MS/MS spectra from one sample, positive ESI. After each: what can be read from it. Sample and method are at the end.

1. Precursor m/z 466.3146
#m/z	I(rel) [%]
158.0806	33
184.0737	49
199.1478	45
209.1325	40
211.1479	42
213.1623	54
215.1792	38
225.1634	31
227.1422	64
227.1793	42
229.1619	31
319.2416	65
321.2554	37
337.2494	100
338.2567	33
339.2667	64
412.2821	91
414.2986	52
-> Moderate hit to glycocholic acid, CC(CCC(=O)NCC(=O)O)C1CCC2C3C(O)CC4CC(O)CCC4(C)C3CC(O)C12C; C26H43NO6 as [M+H]+. The formula is firmer than the structure. RT = 329 s.
Annotated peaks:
  412.2821 C26H38NO3+ (3 H2O lost)
  337.2494 C24H33O+
  319.2416 C24H31+
  227.1793 C17H23+
  227.1422 C16H19O+
  225.1634 C17H21+
  213.1623 C16H21+
  211.1479 C16H19+
  209.1325 C16H17+
  199.1478 C15H19+
  158.0806 C7H12NO3+

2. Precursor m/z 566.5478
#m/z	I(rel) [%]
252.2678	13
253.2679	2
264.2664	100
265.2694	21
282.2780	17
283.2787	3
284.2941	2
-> Cer 18:1;O2/18:0, C36H71NO3, [M+H]+; ceramide by its class-specific fragments. RT = 595 s.
Annotated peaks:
  282.2780 C18H36NO+
  264.2664 C18H34N+
  252.2678 C17H34N+

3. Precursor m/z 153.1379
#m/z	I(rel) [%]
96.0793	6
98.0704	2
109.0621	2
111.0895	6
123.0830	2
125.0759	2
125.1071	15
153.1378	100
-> Composition C9H17N2+; not identified further. RT = 696 s.
Annotated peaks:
  153.1378 C9H17N2+ (precursor)
  125.1071 C7H13N2+ (C2H4 lost)
  111.0895 C6H11N2+ (C3H6 lost)
  96.0793 C6H10N+ (C3H7N lost)

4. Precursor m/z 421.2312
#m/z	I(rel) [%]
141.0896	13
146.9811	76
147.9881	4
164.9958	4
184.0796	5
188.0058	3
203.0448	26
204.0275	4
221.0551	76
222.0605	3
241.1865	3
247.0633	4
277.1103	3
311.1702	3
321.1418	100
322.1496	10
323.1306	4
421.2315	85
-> C18H39NaO7P+; most likely C18H39O7P as [M+Na]+. No structure assigned. Likely class: Organic phosphoric acids and derivatives. RT = 492 s.
Chance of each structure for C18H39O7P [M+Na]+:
  Tri(butoxyethyl)phosphate, CCCCOCCOP(=O)(OCCOCCCC)OCCOCCCC, p=17%
  none of these, p=83%
Annotated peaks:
  421.2315 C18H39NaO7P+ (precursor)
  321.1418 C12H27NaO6P+
  146.9811 C2H5NaO4P+
  141.0896 C8H13O2+

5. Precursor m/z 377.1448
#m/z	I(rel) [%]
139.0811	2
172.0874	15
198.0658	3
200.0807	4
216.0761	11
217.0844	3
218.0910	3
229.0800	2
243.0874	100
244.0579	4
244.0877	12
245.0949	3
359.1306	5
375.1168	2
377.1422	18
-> Tentative: Riboflavin (C17H20N4O6, [M+H]+), Cc1cc2nc3c(=O)[nH]c(=O)nc-3n(CC(O)C(O)C(O)CO)c2cc1C, or a close isomer. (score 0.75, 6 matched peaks). RT = 166 s.
Annotated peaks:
  377.1422 C17H21N4O6+ (precursor)
  359.1306 C17H19N4O5+ (H2O lost)
  243.0874 C12H11N4O2+
  200.0807 C11H10N3O+
  198.0658 C11H8N3O+

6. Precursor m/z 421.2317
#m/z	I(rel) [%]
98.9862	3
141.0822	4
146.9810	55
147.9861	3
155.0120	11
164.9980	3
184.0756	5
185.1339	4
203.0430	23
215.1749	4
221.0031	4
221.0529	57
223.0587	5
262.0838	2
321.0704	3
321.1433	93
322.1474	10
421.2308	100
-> C18H39NaO7P+; most likely C18H39O7P as [M+Na]+. No structure assigned. Likely class: Organic phosphoric acids and derivatives. RT = 461 s.
Chance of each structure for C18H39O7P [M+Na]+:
  Tri(butoxyethyl)phosphate, CCCCOCCOP(=O)(OCCOCCCC)OCCOCCCC, p=17%
  none of these, p=83%
Annotated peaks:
  421.2308 C18H39NaO7P+ (precursor)
  321.1433 C12H27NaO6P+
  221.0529 C6H15NaO5P+
  203.0430 C6H13NaO4P+
  146.9810 C2H5NaO4P+

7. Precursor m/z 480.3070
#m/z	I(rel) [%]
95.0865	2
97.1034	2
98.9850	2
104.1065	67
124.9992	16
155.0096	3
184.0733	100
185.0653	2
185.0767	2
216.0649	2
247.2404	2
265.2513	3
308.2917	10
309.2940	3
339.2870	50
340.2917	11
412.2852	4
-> Composition C23H47NO7P+; not identified further. RT = 362 s.
Annotated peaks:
  339.2870 C21H39O3+
  308.2917 C20H38NO+
  124.9992 C2H6O4P+
  104.1065 C5H14NO+

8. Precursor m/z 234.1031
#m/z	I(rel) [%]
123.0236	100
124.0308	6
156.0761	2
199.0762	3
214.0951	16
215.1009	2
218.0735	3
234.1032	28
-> Not annotated. RT = 224 s

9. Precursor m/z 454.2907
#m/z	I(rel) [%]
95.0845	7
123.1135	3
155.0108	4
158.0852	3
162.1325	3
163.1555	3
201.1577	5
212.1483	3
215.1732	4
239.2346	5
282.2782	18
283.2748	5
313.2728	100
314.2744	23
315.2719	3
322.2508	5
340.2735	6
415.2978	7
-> Level 3: LPE 16:0 | C21H44NO7P | [M+H]+. RT = 353 s.
Annotated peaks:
  322.2508 C16H37NO3P+
  313.2728 C19H37O3+
  282.2782 C18H36NO+
  239.2346 C16H31O+
  95.0845 C7H11+

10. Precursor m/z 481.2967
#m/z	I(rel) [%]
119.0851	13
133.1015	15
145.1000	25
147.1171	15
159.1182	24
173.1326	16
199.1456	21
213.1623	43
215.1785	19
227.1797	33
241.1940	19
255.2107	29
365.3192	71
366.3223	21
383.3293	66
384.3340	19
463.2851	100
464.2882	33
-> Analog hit: a known compound | CC(CCCC(C)(O)COS(=O)(=O)O)C1CCC2C3C(O)CC4CC(O)CCC4(C)C3CC(O)C12C | [M+H-2H2O]+ | delta -15.9949 | -O. (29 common, 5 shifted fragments) Ion formula C27H45O5S+. The link is tentative. RT = 323 s.
Annotated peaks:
  463.2851 C27H43O4S+ (H2O lost)
  383.3293 C27H43O+ (H2O4S lost)
  365.3192 C24H45S+
  241.1940 C18H25+
  215.1785 C16H23+
  213.1623 C16H21+
  199.1456 C15H19+
  173.1326 C13H17+
  159.1182 C9H19S+
  147.1171 C11H15+
  145.1000 C11H13+
  133.1015 C10H13+
  119.0851 C9H11+

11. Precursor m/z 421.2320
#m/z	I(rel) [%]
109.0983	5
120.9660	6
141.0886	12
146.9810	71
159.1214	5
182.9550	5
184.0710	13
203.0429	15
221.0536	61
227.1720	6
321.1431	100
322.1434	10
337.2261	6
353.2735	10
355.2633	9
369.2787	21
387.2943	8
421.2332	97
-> Formula C18H39O7P, ion [M+Na]+. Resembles Tri(butoxyethyl)phosphate (CCCCOCCOP(=O)(OCCOCCCC)OCCOCCCC) but not peak for peak; possibly an isomer. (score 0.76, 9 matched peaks). RT = 429 s.
Annotated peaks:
  421.2332 C18H39NaO7P+ (precursor)
  321.1431 C12H27NaO6P+
  221.0536 C6H15NaO5P+
  203.0429 C6H13NaO4P+
  146.9810 C2H5NaO4P+
  141.0886 C6H14NaO2+

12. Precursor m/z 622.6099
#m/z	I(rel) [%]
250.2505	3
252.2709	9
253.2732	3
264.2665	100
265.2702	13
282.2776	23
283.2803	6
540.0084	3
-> Level 3: Cer 18:1;O2/22:0 | C40H79NO3 | [M+H]+. RT = 694 s.
Annotated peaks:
  282.2776 C18H36NO+
  264.2665 C18H34N+

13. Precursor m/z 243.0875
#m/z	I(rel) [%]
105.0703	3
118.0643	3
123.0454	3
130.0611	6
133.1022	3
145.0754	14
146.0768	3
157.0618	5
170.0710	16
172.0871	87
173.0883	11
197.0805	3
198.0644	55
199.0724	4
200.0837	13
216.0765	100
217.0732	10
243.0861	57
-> [M+H]+ of lumichrome (C12H10N4O2); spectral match. Cc1cc2nc3[nH]c(=O)[nH]c(=O)c3nc2cc1C. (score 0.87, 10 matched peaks). RT = 204 s.
Annotated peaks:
  243.0861 C12H11N4O2+ (precursor)
  216.0765 C11H10N3O2+ (HCN lost)
  198.0644 C11H8N3O+ (CH3NO lost)
  172.0871 C10H10N3+ (C2HNO2 lost)
  170.0710 C10H8N3+ (C2H3NO2 lost)
  145.0754 C9H9N2+ (C3H2N2O2 lost)
  118.0643 C8H8N+

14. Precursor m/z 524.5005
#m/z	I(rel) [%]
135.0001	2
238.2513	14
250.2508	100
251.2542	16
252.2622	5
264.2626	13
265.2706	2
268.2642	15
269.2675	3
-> C33H66NO3+; most likely C33H65NO3 as [M+H]+. No structure assigned. RT = 550 s.
Annotated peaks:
  268.2642 C17H34NO+
  250.2508 C17H32N+
  238.2513 C16H32N+

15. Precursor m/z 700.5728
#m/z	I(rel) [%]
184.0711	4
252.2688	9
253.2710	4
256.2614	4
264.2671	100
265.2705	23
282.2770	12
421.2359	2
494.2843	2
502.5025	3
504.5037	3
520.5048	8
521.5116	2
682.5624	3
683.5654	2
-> HexCer 18:1;O2/16:0, C40H77NO8, [M+H]+; hexosylceramide by its class-specific fragments. Double-bond positions are not determined. RT = 522 s.
Annotated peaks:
  520.5048 C34H66NO2+
  282.2770 C18H36NO+
  264.2671 C18H34N+
  252.2688 C17H34N+

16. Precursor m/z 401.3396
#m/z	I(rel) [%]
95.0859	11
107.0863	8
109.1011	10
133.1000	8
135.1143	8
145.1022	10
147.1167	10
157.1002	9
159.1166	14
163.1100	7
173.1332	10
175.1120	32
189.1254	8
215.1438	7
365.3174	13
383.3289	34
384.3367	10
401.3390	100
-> C27H45O2+; most likely C27H44O2 as [M+H]+. No structure assigned. RT = 481 s.
Chance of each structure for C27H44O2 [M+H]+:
  7-Oxocholesterol, CC(C)CCCC(C)C1CCC2C3C(=O)C=C4CC(O)CCC4(C)C3CCC12C, p=30%
  CC(C)CCCC(C)C1CCC2C3C(C=O)=C4CC(O)CCC4(C)C3CCC12C, p=5%
  alfacalcidol, C=C1C(=CC=C2CCCC3(C)C2CCC3C(C)CCCC(C)C)CC(O)CC1O, p=5%
  none of these, p=60%
Annotated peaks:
  401.3390 C27H45O2+ (precursor)
  383.3289 C27H43O+ (H2O lost)
  365.3174 C27H41+ (2 H2O lost)
  215.1438 C15H19O+
  189.1254 C13H17O+
  175.1120 C12H15O+
  173.1332 C13H17+
  163.1100 C11H15O+
  159.1166 C12H15+
  157.1002 C12H13+
  147.1167 C11H15+
  133.1000 C10H13+
  109.1011 C8H13+
  107.0863 C8H11+
  95.0859 C7H11+

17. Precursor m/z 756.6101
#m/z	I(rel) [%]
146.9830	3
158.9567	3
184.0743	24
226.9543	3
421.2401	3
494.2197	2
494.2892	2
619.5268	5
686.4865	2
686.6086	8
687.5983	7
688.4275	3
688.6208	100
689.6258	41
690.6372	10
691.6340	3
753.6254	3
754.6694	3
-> Unknown. RT = 654 s

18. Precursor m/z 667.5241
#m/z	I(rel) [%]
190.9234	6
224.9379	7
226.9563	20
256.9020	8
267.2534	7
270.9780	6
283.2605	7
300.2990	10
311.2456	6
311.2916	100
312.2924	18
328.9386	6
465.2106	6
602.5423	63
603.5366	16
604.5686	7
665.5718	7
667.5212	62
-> Not annotated. RT = 618 s

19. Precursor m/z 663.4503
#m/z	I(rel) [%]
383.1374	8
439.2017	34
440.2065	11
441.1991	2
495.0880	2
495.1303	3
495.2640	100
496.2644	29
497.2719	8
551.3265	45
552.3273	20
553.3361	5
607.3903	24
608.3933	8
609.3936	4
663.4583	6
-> Tris(2,4-di-tert-butylphenyl)phosphate, C42H63O4P, [M+H]+, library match (level 2). SMILES CC(C)(C)c1ccc(OP(=O)(Oc2ccc(C(C)(C)C)cc2C(C)(C)C)Oc2ccc(C(C)(C)C)cc2C(C)(C)C)c(C(C)(C)C)c1. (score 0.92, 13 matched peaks). RT = 592 s.
Annotated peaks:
  607.3903 C38H56O4P+ (C4H8 lost)
  553.3361 C34H50O4P+
  551.3265 C34H48O4P+
  495.2640 C30H40O4P+
  439.2017 C26H32O4P+
  383.1374 C22H24O4P+

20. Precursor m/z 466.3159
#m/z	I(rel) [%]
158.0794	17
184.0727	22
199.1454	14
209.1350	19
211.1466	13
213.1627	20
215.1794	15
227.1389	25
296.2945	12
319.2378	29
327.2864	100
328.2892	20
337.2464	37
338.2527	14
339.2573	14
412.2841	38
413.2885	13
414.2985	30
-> [M+H]+ of C26H43NO6: glycocholic acid, CC(CCC(=O)NCC(=O)O)C1CCC2C3C(O)CC4CC(O)CCC4(C)C3CC(O)C12C, or an isomer much like it. RT = 366 s.
Chance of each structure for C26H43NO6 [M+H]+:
  glycocholic acid, CC(CCC(=O)NCC(=O)O)C1CCC2C3C(O)CC4CC(O)CCC4(C)C3CC(O)C12C, p=48%
  CC(CCC(=O)NCC(=O)O)C1CCC2C3(O)CCC4CC(O)CCC4(C)C3CC(O)C12C, p=10%
  CC(CCC(=O)NCC(=O)O)C1CCC2C3CC(O)C4CC(O)CCC4(C)C3CC(O)C12C, p=3%
  none of these, p=39%
Annotated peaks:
  412.2841 C26H38NO3+ (3 H2O lost)
  327.2864 C20H39O3+
  319.2378 C24H31+
  296.2945 C19H38NO+
  215.1794 C16H23+
  213.1627 C16H21+
  211.1466 C16H19+
  199.1454 C15H19+
  158.0794 C7H12NO3+

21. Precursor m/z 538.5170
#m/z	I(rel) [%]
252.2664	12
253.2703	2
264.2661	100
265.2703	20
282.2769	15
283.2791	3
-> [M+H]+ of Cer 18:1;O2/16:0, C34H67NO3 (rule-based lipid annotation). RT = 563 s.
Annotated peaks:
  282.2769 C18H36NO+
  264.2661 C18H34N+
  252.2664 C17H34N+

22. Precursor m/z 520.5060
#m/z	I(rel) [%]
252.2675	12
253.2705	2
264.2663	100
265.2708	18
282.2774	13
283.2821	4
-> Level 3: Cer 18:1;O2/16:0 | C34H67NO3 | [M+H-H2O]+. RT = 563 s.
Annotated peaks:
  282.2774 C18H36NO+
  264.2663 C18H34N+
  252.2675 C17H34N+

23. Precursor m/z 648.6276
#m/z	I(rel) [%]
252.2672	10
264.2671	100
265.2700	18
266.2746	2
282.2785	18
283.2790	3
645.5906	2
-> ceramide; Cer 18:1;O2/24:1; C42H81NO3; [M+H]+. RT = 689 s.
Annotated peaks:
  282.2785 C18H36NO+
  264.2671 C18H34N+
  252.2672 C17H34N+

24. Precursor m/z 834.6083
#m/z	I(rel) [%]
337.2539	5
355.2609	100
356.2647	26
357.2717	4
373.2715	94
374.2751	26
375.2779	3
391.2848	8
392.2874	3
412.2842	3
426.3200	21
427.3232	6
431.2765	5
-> Composition C48H84NO10+; not identified further. RT = 300 s.
Annotated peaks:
  431.2765 C26H39O5+
  426.3200 C24H44NO5+
  373.2715 C24H37O3+
  355.2609 C24H35O2+

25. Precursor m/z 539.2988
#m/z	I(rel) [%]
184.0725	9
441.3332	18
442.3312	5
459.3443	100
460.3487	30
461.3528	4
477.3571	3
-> C27H48NaO7S+; most likely C27H48O7S as [M+Na]+. No structure assigned. Likely class: Steroids and steroid derivatives. RT = 325 s.
Annotated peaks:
  459.3443 C27H48NaO4+ (SO3 lost)
  441.3332 C27H46NaO3+ (H2O4S lost)

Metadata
Source given for the study: animalia
Instrument: maXis
Preparation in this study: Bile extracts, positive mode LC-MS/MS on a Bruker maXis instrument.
Material: bile
Method: positive mode LC-MS/MS, maXis
Dataset: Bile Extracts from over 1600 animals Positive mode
Tags: Bile Acids, Animals, Bile Salts
Repository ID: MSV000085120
